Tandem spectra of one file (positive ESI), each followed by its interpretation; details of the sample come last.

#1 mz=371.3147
[71.0855,124] "C5H11+";[83.0491,27] "C5H7O+";[101.0596,345] "C5H9O2+";[111.0439,599] "C6H7O2+";[129.0544,1000] "C6H9O3+";[130.0580,37];[147.0649,760] "C6H11O4+";[148.0684,29];[241.1797,32] "C14H25O3+ (*C(=O)CCCCC(=O)OCC(CC)CCCC)";[259.1904,54] "C14H27O4+ (*OC(=O)CCCCC(=O)OCC(CC)CCCC)"
Result: [M+H]+ of Di(2-ethylhexyl) adipate (C22H42O4); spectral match. CCCCC(CC)COC(=O)CCCCC(=O)OCC(CC)CCCC. Retention time: 136 s. Collision energy 25.

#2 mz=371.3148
[71.0855,139] "C5H11+";[101.0596,394] "C5H9O2+";[102.0630,43];[111.0439,588] "C6H7O2+";[112.0473,85];[129.0544,1000] "C6H9O3+";[130.0579,150];[147.0649,791] "C6H11O4+";[148.0684,120];[259.1905,38] "C14H27O4+ (*OC(=O)CCCCC(=O)OCC(CC)CCCC)"
Result: [M+H]+ of Di(2-ethylhexyl) adipate (C22H42O4); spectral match. CCCCC(CC)COC(=O)CCCCC(=O)OCC(CC)CCCC. Retention time: 136 s. Collision energy 25.

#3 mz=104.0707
[56.0495,52] "C3H6N+ (CH4O2 lost)";[58.0652,66] "C3H8N+ (CH2O2 lost)";[60.0809,102] "C3H10N+ (CO2 lost)";[61.0107,84];[69.0335,302] "C4H5O+ (H2O + NH3 lost)";[74.0601,32];[86.0600,277] "C4H8NO+ (H2O lost)";[86.0964,55];[87.0440,1000] "C4H7O2+ (NH3 lost)";[104.0706,151] "C4H10NO2+ (precursor)"
Result: C4H10NO2+; most likely C4H9NO2 as [M+H]+. No structure assigned. Confidence 0.94. Retention time: 138 s. Collision energy 25.
Possible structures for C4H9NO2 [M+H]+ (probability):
gamma-Aminobutyric acid, NCCCC(=O)O 0.37
not listed 0.63

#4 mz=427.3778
[71.0855,419] "C5H11+";[85.1012,582] "C6H13+";[101.0596,361] "C5H9O2+";[111.0439,563] "C6H7O2+";[129.0545,1000] "C6H9O3+";[147.0651,635] "C6H11O4+";[167.0553,469];[269.2114,638] "C16H29O3+";[274.0923,164];[287.2215,169] "C16H31O4+"
Result: C26H51O4+; most likely C26H50O4 as [M+H]+. No structure assigned. Confidence 0.99. Retention time: 143 s. Collision energy 25.
Possible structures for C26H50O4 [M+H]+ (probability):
bis(8-methylnonyl) hexanedioate, CC(C)CCCCCCCOC(=O)CCCCC(=O)OCCCCCCCC(C)C 0.21
didecyl hexanedioate, CCCCCCCCCCOC(=O)CCCCC(=O)OCCCCCCCCCC 0.05
CC(C)CCCC(C)CCOC(=O)CCCCC(=O)OCCC(C)CCCC(C)C (in silico) 0.04
bis(5-methyl-2-propan-2-ylhexyl) hexanedioate, CC(C)CCC(COC(=O)CCCCC(=O)OCC(CCC(C)C)C(C)C)C(C)C 0.04
bis(2-ethyloctyl) hexanedioate, CCCCCCC(CC)COC(=O)CCCCC(=O)OCC(CC)CCCCCC 0.04
not listed 0.62

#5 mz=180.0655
[94.0652,64] "C6H8N+ (C3H2O3 lost)";[106.0651,224] "C7H8N+ (C2H2O3 lost)";[108.0443,1000] "C6H6NO+ (C3H4O2 lost)";[134.0600,348] "C8H8NO+ (CH2O2 lost)";[137.0821,124];[152.0705,649] "C8H10NO2+ (CO lost)";[162.0759,64];[162.0911,67];[167.0553,93];[180.0654,314] "C9H10NO3+ (precursor)"
Result: Composition C9H10NO3+; not identified further. Confidence 1.00. Retention time: 143 s. Collision energy 25.
Possible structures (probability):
2-[2-formyl-5-(hydroxymethyl)pyrrol-1-yl]propanoic acid, CC(C(=O)O)n1c(C=O)ccc1CO as [M+H-H2O]+ (in silico) 0.13
CC1C(=O)OCc2ccc(C=O)n21 as [M+H]+ 0.11
not listed 0.76

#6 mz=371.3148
[71.0856,128] "C5H11+";[83.0492,24] "C5H7O+";[101.0597,353] "C5H9O2+";[111.0440,609] "C6H7O2+";[129.0545,1000] "C6H9O3+";[130.0580,36];[147.0650,749] "C6H11O4+";[148.0685,29];[241.1796,31] "C14H25O3+ (*C(=O)CCCCC(=O)OCC(CC)CCCC)";[259.1903,49] "C14H27O4+ (*OC(=O)CCCCC(=O)OCC(CC)CCCC)"
Result: Putatively Di(2-ethylhexyl) adipate (C22H42O4, [M+H]+): C(CCC)C(CC)COC(=O)CCCCC(=O)OCC(CC)CCCC. Retention time: 146 s. Collision energy 25.

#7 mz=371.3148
[71.0855,125] "C5H11+";[101.0596,395] "C5H9O2+";[102.0630,43];[111.0439,595] "C6H7O2+";[112.0473,90];[129.0544,1000] "C6H9O3+";[130.0579,149];[147.0649,681] "C6H11O4+";[148.0684,101];[259.1905,39] "C14H27O4+ (*OC(=O)CCCCC(=O)OCC(CC)CCCC)"
Result: [M+H]+ of Di(2-ethylhexyl) adipate (C22H42O4); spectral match. CCCCC(CC)COC(=O)CCCCC(=O)OCC(CC)CCCC. Retention time: 146 s. Collision energy 25.

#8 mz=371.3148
[71.0855,145] "C5H11+";[101.0596,419] "C5H9O2+";[102.0630,130];[111.0440,594] "C6H7O2+";[112.0474,255];[129.0546,1000] "C6H9O3+";[130.0579,446];[147.0650,791] "C6H11O4+";[148.0684,349];[149.0696,71]
Result: [M+H]+ of C22H42O4. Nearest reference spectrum Di(2-ethylhexyl) adipate, O=C(CCCCC(=O)OCC(CC)CCCC)OCC(CC)CCCC; the fit is partial, so an isomer is as likely. Retention time: 146 s. Collision energy 25.

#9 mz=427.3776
[71.0855,440] "C5H11+";[85.1012,448] "C6H13+";[101.0597,363] "C5H9O2+";[111.0440,600] "C6H7O2+";[129.0546,1000] "C6H9O3+";[147.0651,659] "C6H11O4+";[167.0555,549];[269.2113,637] "C16H29O3+";[274.0923,550];[310.1137,268]
Result: C26H51O4+; most likely C26H50O4 as [M+H]+. No structure assigned. Confidence 0.97. Retention time: 150 s. Collision energy 25.
Possible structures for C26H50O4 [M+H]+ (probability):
bis(8-methylnonyl) hexanedioate, CC(C)CCCCCCCOC(=O)CCCCC(=O)OCCCCCCCC(C)C 0.20
didecyl hexanedioate, CCCCCCCCCCOC(=O)CCCCC(=O)OCCCCCCCCCC 0.05
CC(C)CCCC(C)CCOC(=O)CCCCC(=O)OCCC(C)CCCC(C)C (in silico) 0.04
bis(5-methyl-2-propan-2-ylhexyl) hexanedioate, CC(C)CCC(COC(=O)CCCCC(=O)OCC(CCC(C)C)C(C)C)C(C)C 0.04
bis(2-ethyloctyl) hexanedioate, CCCCCCC(CC)COC(=O)CCCCC(=O)OCC(CC)CCCCCC 0.04
not listed 0.63

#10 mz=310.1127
[121.0284,603] "C7H5O2+";[167.0339,516] "C8H7O4+";[172.0604,189] "C7H10NO4+";[179.0338,213] "C9H7O4+";[196.0605,200] "C9H10NO4+";[197.0444,355] "C9H9O5+";[232.0815,187] "C9H14NO6+ (C2H6O3 lost)";[274.0920,1000] "C11H16NO7+ (2 H2O lost)";[275.0954,398];[292.1026,240] "C11H18NO8+ (H2O lost)"
Result: Level 2: N-acetylneuraminate | C11H19NO9 | [M+H]+ | CC(O)=NC1C(O)CC(O)(C(=O)O)OC1C(O)C(O)CO Ambiguous: Aceneuramic acid (CC(=O)NC(C(O)CC(=O)C(=O)O)C(O)C(O)C(O)CO) fits too. Retention time: 151 s. Collision energy 25.

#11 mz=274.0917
[60.0445,115] "C2H6NO+";[121.0283,1000] "C7H5O2+";[122.0316,183];[138.0547,113] "C7H8NO2+";[150.0548,127] "C8H8NO2+";[151.0389,208] "C8H7O3+";[167.0338,382] "C8H7O4+";[179.0337,165] "C9H7O4+ (C2H9NO3 lost)";[197.0444,357] "C9H9O5+ (C2H7NO2 lost)";[274.0923,287] "C11H16NO7+ (precursor)"
Result: Composition C11H16NO7+; not identified further. Confidence 1.00. Retention time: 152 s. Collision energy 25.

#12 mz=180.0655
[79.0543,68] "C6H7+";[80.0494,89] "C5H6N+";[106.0651,234] "C7H8N+ (C2H2O3 lost)";[108.0444,1000] "C6H6NO+ (C3H4O2 lost)";[134.0600,410] "C8H8NO+ (CH2O2 lost)";[137.0819,74];[152.0705,798] "C8H10NO2+ (CO lost)";[162.0913,58];[167.0556,54];[180.0654,336] "C9H10NO3+ (precursor)"
Result: Composition C9H10NO3+; not identified further. Confidence 1.00. Retention time: 157 s. Collision energy 25.
Possible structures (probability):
2-[2-formyl-5-(hydroxymethyl)pyrrol-1-yl]propanoic acid, CC(C(=O)O)n1c(C=O)ccc1CO as [M+H-H2O]+ (in silico) 0.13
CC1C(=O)OCc2ccc(C=O)n21 as [M+H]+ 0.11
not listed 0.76

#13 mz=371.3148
[71.0856,119] "C5H11+";[83.0492,26] "C5H7O+";[101.0597,341] "C5H9O2+";[111.0440,590] "C6H7O2+";[129.0545,1000] "C6H9O3+";[130.0581,36];[147.0650,722] "C6H11O4+";[148.0685,27];[241.1797,30] "C14H25O3+ (*C(=O)CCCCC(=O)OCC(CC)CCCC)";[259.1903,47] "C14H27O4+ (*OC(=O)CCCCC(=O)OCC(CC)CCCC)"
Result: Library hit: Di(2-ethylhexyl) adipate; C22H42O4; [M+H]+; CCCCC(CC)COC(=O)CCCCC(=O)OCC(CC)CCCC. Retention time: 158 s. Collision energy 25.

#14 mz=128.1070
[55.0543,251] "C4H7+ (C3H7NO lost)";[81.0335,117];[82.0651,747] "C5H8N+ (C2H6O lost)";[86.0600,679] "C4H8NO+ (C3H6 lost)";[86.9927,138];[100.0243,257];[100.0755,205] "C5H10NO+ (C2H4 lost)";[105.0033,355];[109.0283,235];[128.1069,1000] "C7H14NO+ (precursor)"
Result: Composition C7H14NO+; not identified further. Confidence 0.91. Retention time: 159 s. Collision energy 25.

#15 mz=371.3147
[71.0855,132] "C5H11+";[101.0596,412] "C5H9O2+";[102.0630,43];[111.0439,592] "C6H7O2+";[112.0473,84];[129.0544,1000] "C6H9O3+";[130.0579,145];[147.0649,751] "C6H11O4+";[148.0684,118];[259.1904,36] "C14H27O4+ (*OC(=O)CCCCC(=O)OCC(CC)CCCC)"
Result: Di(2-ethylhexyl) adipate, C22H42O4, [M+H]+, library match (level 2). SMILES CCCCC(CC)COC(=O)CCCCC(=O)OCC(CC)CCCC. Retention time: 159 s. Collision energy 25.

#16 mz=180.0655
[79.0544,40] "C6H7+";[80.0496,53] "C5H6N+";[94.0651,69] "C6H8N+ (C3H2O3 lost)";[106.0652,243] "C7H8N+ (C2H2O3 lost)";[108.0444,1000] "C6H6NO+ (C3H4O2 lost)";[117.9798,58];[134.0600,365] "C8H8NO+ (CH2O2 lost)";[152.0705,709] "C8H10NO2+ (CO lost)";[162.0912,41];[180.0655,293] "C9H10NO3+ (precursor)"
Result: Composition C9H10NO3+; not identified further. Confidence 1.00. Retention time: 166 s. Collision energy 25.
Possible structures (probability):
2-[2-formyl-5-(hydroxymethyl)pyrrol-1-yl]propanoic acid, CC(C(=O)O)n1c(C=O)ccc1CO as [M+H-H2O]+ (in silico) 0.13
CC1C(=O)OCc2ccc(C=O)n21 as [M+H]+ 0.11
not listed 0.76

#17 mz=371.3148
[71.0856,122] "C5H11+";[83.0492,25] "C5H7O+";[101.0597,350] "C5H9O2+";[111.0440,612] "C6H7O2+";[129.0545,1000] "C6H9O3+";[130.0580,38];[147.0650,722] "C6H11O4+";[148.0685,27];[241.1797,30] "C14H25O3+ (*C(=O)CCCCC(=O)OCC(CC)CCCC)";[259.1903,47] "C14H27O4+ (*OC(=O)CCCCC(=O)OCC(CC)CCCC)"
Result: Neutral formula C22H42O4 ([M+H]+); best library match Di(2-ethylhexyl) adipate, SMILES CCCCC(CC)COC(=O)CCCCC(=O)OCC(CC)CCCC. Retention time: 167 s. Collision energy 25.

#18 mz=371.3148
[71.0855,121] "C5H11+";[83.0491,40] "C5H7O+";[101.0596,393] "C5H9O2+";[102.0630,41];[111.0439,617] "C6H7O2+";[112.0474,86];[129.0544,1000] "C6H9O3+";[130.0579,147];[147.0649,670] "C6H11O4+";[148.0684,103]
Result: [M+H]+ of Di(2-ethylhexyl) adipate (C22H42O4); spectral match. C(=O)(CCCCC(=O)OCC(CC)CCCC)OCC(CC)CCCC. Retention time: 168 s. Collision energy 25.

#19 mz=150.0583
[56.0495,865] "C3H6N+ (C2H6O2S lost)";[61.0107,513] "C2H5S+ (C3H7NO2 lost)";[74.0237,74] "C2H4NO2+ (C3H8S lost)";[74.0600,75] "C3H8NO+ (C2H4OS lost)";[85.0284,29] "C4H5O2+ (CH7NS lost)";[87.0263,120] "C4H7S+ (CH5NO2 lost)";[102.0549,274] "C4H8NO2+ (CH4S lost)";[104.0528,1000] "C4H10NS+ (CH2O2 lost)";[133.0317,815] "C5H9O2S+ (NH3 lost)";[150.0582,235] "C5H12NO2S+ (precursor)"
Result: [M+H]+, C5H11NO2S, CSCCC(N)C(=O)O, Methionine [level 2]. Retention time: 168 s. Collision energy 25.

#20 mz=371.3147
[71.0856,139] "C5H11+";[101.0596,415] "C5H9O2+";[102.0630,131];[111.0440,557] "C6H7O2+";[112.0474,237];[129.0546,1000] "C6H9O3+";[130.0579,406];[147.0650,794] "C6H11O4+";[148.0684,366];[149.0698,64]
Result: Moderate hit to Di(2-ethylhexyl) adipate, CCCCC(CC)COC(=O)CCCCC(=O)OCC(CC)CCCC; C22H42O4 as [M+H]+. The formula is firmer than the structure. Retention time: 168 s. Collision energy 25.

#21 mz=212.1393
[70.0652,50] "C4H8N+";[98.0599,36];[110.0715,52] "C5H8N3+";[125.0709,67] "C6H9N2O+ (C4H9NO lost)";[138.1641,32];[162.8832,32];[167.1178,170] "C9H15N2O+ (CH3NO lost)";[195.1129,1000] "C10H15N2O2+ (NH3 lost)";[202.0777,87];[212.1397,208] "C10H18N3O2+ (precursor)"
Result: Composition C10H18N3O2+; not identified further. Confidence 0.99. Retention time: 170 s. Collision energy 25.
Possible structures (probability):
O=C1C2CCCN2C(=O)C2CCCN12 as [M+NH4]+ 0.17
NCCCC1NC(=O)C2CCCN2C1=O as [M+H]+ 0.04
not listed 0.79

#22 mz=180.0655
[79.0544,82] "C6H7+";[80.0496,84] "C5H6N+";[94.0653,55] "C6H8N+ (C3H2O3 lost)";[106.0652,222] "C7H8N+ (C2H2O3 lost)";[108.0445,1000] "C6H6NO+ (C3H4O2 lost)";[116.9719,53];[117.9797,63];[134.0601,395] "C8H8NO+ (CH2O2 lost)";[152.0706,739] "C8H10NO2+ (CO lost)";[180.0654,253] "C9H10NO3+ (precursor)"
Result: Composition C9H10NO3+; not identified further. Confidence 1.00. Retention time: 177 s. Collision energy 25.
Possible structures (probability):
2-[2-formyl-5-(hydroxymethyl)pyrrol-1-yl]propanoic acid, CC(C(=O)O)n1c(C=O)ccc1CO as [M+H-H2O]+ (in silico) 0.17
CC1C(=O)OCc2ccc(C=O)n21 as [M+H]+ 0.04
not listed 0.79

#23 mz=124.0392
[53.0387,8] "C4H5+ (C2HNO2 lost)";[78.0339,6] "C5H4N+ (CH2O2 lost)";[80.0496,131] "C5H6N+ (CO2 lost)";[81.0529,12];[96.0444,126] "C5H6NO+ (CO lost)";[97.0478,11];[124.0392,1000] "C6H6NO2+ (precursor)"
Result: Composition C6H6NO2+; not identified further. Class: Pyridines and derivatives. Confidence 1.00. Retention time: 182 s. Collision energy 25.

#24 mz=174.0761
[70.0652,779] "C4H8N+";[74.0237,420] "C2H4NO2+";[88.0393,422] "C3H6NO2+ (C4H6O2 lost)";[88.0757,443] "C4H10NO+ (C3H2O3 lost)";[114.9714,360];[116.0705,1000] "C5H10NO2+ (C2H2O2 lost)";[134.0447,216] "C4H8NO4+ (C3H4 lost)";[134.0811,236];[135.9454,216];[159.0763,254]
Result: Composition C7H12NO4+; not identified further. Confidence 0.92. Retention time: 185 s. Collision energy 25.

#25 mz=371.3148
[71.0855,116] "C5H11+";[83.0492,24] "C5H7O+";[101.0596,341] "C5H9O2+";[111.0439,612] "C6H7O2+";[129.0545,1000] "C6H9O3+";[130.0580,39];[147.0649,724] "C6H11O4+";[148.0684,29];[241.1797,33] "C14H25O3+ (*C(=O)CCCCC(=O)OCC(CC)CCCC)";[259.1904,50] "C14H27O4+ (*OC(=O)CCCCC(=O)OCC(CC)CCCC)"
Result: [M+H]+, C22H42O4, CCCCC(CC)COC(=O)CCCCC(=O)OCC(CC)CCCC, Di(2-ethylhexyl) adipate [level 2]. Retention time: 191 s. Collision energy 25.

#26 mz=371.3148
[71.0855,124] "C5H11+";[101.0596,383] "C5H9O2+";[102.0630,44];[111.0439,603] "C6H7O2+";[112.0473,87];[129.0544,1000] "C6H9O3+";[130.0579,143];[147.0650,671] "C6H11O4+";[148.0684,106];[259.1904,37] "C14H27O4+ (*OC(=O)CCCCC(=O)OCC(CC)CCCC)"
Result: C22H42O4, seen as [M+H]+. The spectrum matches Di(2-ethylhexyl) adipate, CCC(CCCC)COC(=O)CCCCC(=O)OCC(CC)CCCC (MSI level 2). Retention time: 191 s. Collision energy 25.

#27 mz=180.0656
[79.0543,67] "C6H7+";[80.0495,92] "C5H6N+";[94.0650,71] "C6H8N+ (C3H2O3 lost)";[106.0652,224] "C7H8N+ (C2H2O3 lost)";[108.0444,1000] "C6H6NO+ (C3H4O2 lost)";[117.9797,52];[134.0600,398] "C8H8NO+ (CH2O2 lost)";[137.0822,138];[152.0705,775] "C8H10NO2+ (CO lost)";[180.0655,315] "C9H10NO3+ (precursor)"
Result: Composition C9H10NO3+; not identified further. Confidence 1.00. Retention time: 193 s. Collision energy 25.
Possible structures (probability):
2-[2-formyl-5-(hydroxymethyl)pyrrol-1-yl]propanoic acid, CC(C(=O)O)n1c(C=O)ccc1CO as [M+H-H2O]+ (in silico) 0.13
CC1C(=O)OCc2ccc(C=O)n21 as [M+H]+ 0.11
not listed 0.76

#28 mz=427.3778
[71.0856,338] "C5H11+";[85.1012,465] "C6H13+";[101.0595,321] "C5H9O2+";[111.0440,568] "C6H7O2+";[129.0546,1000] "C6H9O3+";[147.0650,542] "C6H11O4+";[167.0554,733];[202.0777,130];[269.2113,643] "C16H29O3+";[287.2218,171] "C16H31O4+"
Result: C26H51O4+; most likely C26H50O4 as [M+H]+. No structure assigned. Class: Fatty Acyls. Confidence 0.99. Retention time: 193 s. Collision energy 25.
Possible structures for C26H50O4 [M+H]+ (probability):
bis(8-methylnonyl) hexanedioate, CC(C)CCCCCCCOC(=O)CCCCC(=O)OCCCCCCCC(C)C 0.21
didecyl hexanedioate, CCCCCCCCCCOC(=O)CCCCC(=O)OCCCCCCCCCC 0.05
CC(C)CCCC(C)CCOC(=O)CCCCC(=O)OCCC(C)CCCC(C)C (in silico) 0.04
bis(5-methyl-2-propan-2-ylhexyl) hexanedioate, CC(C)CCC(COC(=O)CCCCC(=O)OCC(CCC(C)C)C(C)C)C(C)C 0.04
bis(2-ethyloctyl) hexanedioate, CCCCCCC(CC)COC(=O)CCCCC(=O)OCC(CC)CCCCCC 0.04
not listed 0.62

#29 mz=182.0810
[91.0543,176] "C7H7+ (C2H5NO3 lost)";[95.0492,80] "C6H7O+ (C3H5NO2 lost)";[119.0491,308] "C8H7O+ (CH5NO2 lost)";[123.0440,447] "C7H7O2+ (C2H5NO lost)";[124.0473,70];[136.0756,1000] "C8H10NO+ (CH2O2 lost)";[137.0791,180];[147.0440,169] "C9H7O2+ (H2O + NH3 lost)";[165.0546,404] "C9H9O3+ (NH3 lost)";[166.0580,88]
Result: Composition C9H12NO3+; not identified further. Confidence 1.00. Retention time: 197 s. Collision energy 25.

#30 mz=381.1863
[164.1070,217] "C10H14NO+";[230.1387,250] "C11H20NO4+";[297.1443,1000] "C14H21N2O5+ (CH8O4 lost)";[298.1476,518];[299.1059,367];[345.1654,781] "C15H25N2O7+ (2 H2O lost)";[346.1687,480];[347.1269,321];[363.1761,226] "C15H27N2O8+ (H2O lost)";[365.1375,212]
Result: C15H29N2O9+; most likely C15H28N2O9 as [M+H]+. No structure assigned. Confidence 0.95. Retention time: 198 s. Collision energy 25.

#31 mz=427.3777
[71.0855,422] "C5H11+";[85.1012,679] "C6H13+";[101.0596,395] "C5H9O2+";[111.0440,729] "C6H7O2+";[129.0545,1000] "C6H9O3+";[147.0650,739] "C6H11O4+";[167.0553,821];[168.0548,121];[269.2112,760] "C16H29O3+";[287.2217,161] "C16H31O4+"
Result: C26H51O4+; most likely C26H50O4 as [M+H]+. No structure assigned. Confidence 0.99. Retention time: 202 s. Collision energy 25.
Possible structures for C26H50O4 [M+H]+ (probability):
bis(8-methylnonyl) hexanedioate, CC(C)CCCCCCCOC(=O)CCCCC(=O)OCCCCCCCC(C)C 0.21
didecyl hexanedioate, CCCCCCCCCCOC(=O)CCCCC(=O)OCCCCCCCCCC 0.05
CC(C)CCCC(C)CCOC(=O)CCCCC(=O)OCCC(C)CCCC(C)C (in silico) 0.04
bis(5-methyl-2-propan-2-ylhexyl) hexanedioate, CC(C)CCC(COC(=O)CCCCC(=O)OCC(CCC(C)C)C(C)C)C(C)C 0.04
bis(2-ethyloctyl) hexanedioate, CCCCCCC(CC)COC(=O)CCCCC(=O)OCC(CC)CCCCCC 0.04
not listed 0.62

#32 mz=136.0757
[90.9477,40];[91.0542,1000] "C7H7+ (CH3NO lost)";[94.0401,33];[107.0491,86] "C7H7O+ (CH3N lost)";[109.0648,31];[110.0349,91];[118.0650,56] "C8H8N+ (H2O lost)";[119.0351,69];[119.0490,383] "C8H7O+ (NH3 lost)";[136.0756,607] "C8H10NO+ (precursor)"
Result: Composition C8H10NO+; not identified further. Confidence 1.00. Retention time: 202 s. Collision energy 25.

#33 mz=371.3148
[71.0856,127] "C5H11+";[83.0493,24] "C5H7O+";[101.0597,351] "C5H9O2+";[111.0440,607] "C6H7O2+";[129.0545,1000] "C6H9O3+";[130.0581,38];[147.0650,724] "C6H11O4+";[148.0685,26];[241.1797,31] "C14H25O3+ (*C(=O)CCCCC(=O)OCC(CC)CCCC)";[259.1904,45] "C14H27O4+ (*OC(=O)CCCCC(=O)OCC(CC)CCCC)"
Result: [M+H]+, C22H42O4, CCCCC(CC)COC(=O)CCCCC(=O)OCC(CC)CCCC, Di(2-ethylhexyl) adipate [level 2]. Retention time: 204 s. Collision energy 25.

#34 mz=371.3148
[71.0855,121] "C5H11+";[101.0596,385] "C5H9O2+";[102.0630,46];[111.0439,587] "C6H7O2+";[112.0474,78];[129.0544,1000] "C6H9O3+";[130.0579,141];[147.0649,665] "C6H11O4+";[148.0684,104];[259.1904,34] "C14H27O4+ (*OC(=O)CCCCC(=O)OCC(CC)CCCC)"
Result: Level 2: Di(2-ethylhexyl) adipate | C22H42O4 | [M+H]+ | CCCCC(CC)COC(=O)CCCCC(=O)OCC(CC)CCCC. Retention time: 204 s. Collision energy 25.

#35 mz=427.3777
[71.0855,398] "C5H11+";[85.1012,594] "C6H13+";[101.0596,377] "C5H9O2+";[111.0440,545] "C6H7O2+";[129.0545,1000] "C6H9O3+";[147.0650,713] "C6H11O4+";[167.0554,723];[269.2113,682] "C16H29O3+";[287.2221,151] "C16H31O4+";[427.3780,133] "C26H51O4+ (precursor)"
Result: C26H51O4+; most likely C26H50O4 as [M+H]+. No structure assigned. Confidence 0.99. Retention time: 212 s. Collision energy 25.
Possible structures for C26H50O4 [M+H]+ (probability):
bis(8-methylnonyl) hexanedioate, CC(C)CCCCCCCOC(=O)CCCCC(=O)OCCCCCCCC(C)C 0.21
didecyl hexanedioate, CCCCCCCCCCOC(=O)CCCCC(=O)OCCCCCCCCCC 0.05
CC(C)CCCC(C)CCOC(=O)CCCCC(=O)OCCC(C)CCCC(C)C (in silico) 0.04
bis(5-methyl-2-propan-2-ylhexyl) hexanedioate, CC(C)CCC(COC(=O)CCCCC(=O)OCC(CCC(C)C)C(C)C)C(C)C 0.04
bis(2-ethyloctyl) hexanedioate, CCCCCCC(CC)COC(=O)CCCCC(=O)OCC(CC)CCCCCC 0.04
not listed 0.62

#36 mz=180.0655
[79.0542,84] "C6H7+";[80.0496,94] "C5H6N+";[106.0651,227] "C7H8N+ (C2H2O3 lost)";[108.0444,1000] "C6H6NO+ (C3H4O2 lost)";[117.9796,51];[134.0600,421] "C8H8NO+ (CH2O2 lost)";[137.0821,122];[152.0706,720] "C8H10NO2+ (CO lost)";[162.0912,49];[180.0655,363] "C9H10NO3+ (precursor)"
Result: Composition C9H10NO3+; not identified further. Confidence 1.00. Retention time: 213 s. Collision energy 25.
Possible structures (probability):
2-[2-formyl-5-(hydroxymethyl)pyrrol-1-yl]propanoic acid, CC(C(=O)O)n1c(C=O)ccc1CO as [M+H-H2O]+ (in silico) 0.13
CC1C(=O)OCc2ccc(C=O)n21 as [M+H]+ 0.11
not listed 0.76

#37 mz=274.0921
[84.0443,203] "C4H6NO+";[97.0283,602] "C5H5O2+";[109.0285,158] "C6H5O2+";[130.0498,1000] "C5H8NO3+";[192.0655,186] "C10H10NO3+ (CH6O4 lost)";[202.0777,262];[226.0708,233] "C10H12NO5+ (CH4O2 lost)";[238.0710,659] "C11H12NO5+ (2 H2O lost)";[256.0813,270] "C11H14NO6+ (H2O lost)";[274.0928,139] "C11H16NO7+ (precursor)"
Result: Composition C11H16NO7+; not identified further. Confidence 0.99. Retention time: 218 s. Collision energy 25.
Possible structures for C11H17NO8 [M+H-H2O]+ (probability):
N-Fructosyl pyroglutamate, O=C(O)C1CCC(=O)N1CC1(O)OC(CO)C(O)C1O 0.12
O=C(O)C1CCC(=O)N1CC1(O)OCC(O)C(O)C1O 0.07
O=C(CN1C(=O)CCC1C(=O)O)C(O)C(O)C(O)CO 0.04
not listed 0.77

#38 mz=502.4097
[86.0964,348];[111.0440,30];[129.0546,38];[132.1018,1000];[133.1051,42];[147.0651,71] "C6H11O4+";[202.0777,41];[259.1911,20];[272.3239,18];[371.3151,23]
Result: The ion is best explained as C28H56NO6+. Retention time: 219 s. Collision energy 25.

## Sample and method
Species: Homo sapiens
MS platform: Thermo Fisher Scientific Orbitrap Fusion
Sample: clinical group: maternal vitamin D deficient (25-D <20 ng/mL); extract: methanol; material: infant stool; sample source: Infant Stool MS Ionization; chromatography: Reversed phase; Phenomenex Luna C18 (100 mm x 1 mm, 3-micron, 100 angstrom Pore); vitamin d status: Low
Project: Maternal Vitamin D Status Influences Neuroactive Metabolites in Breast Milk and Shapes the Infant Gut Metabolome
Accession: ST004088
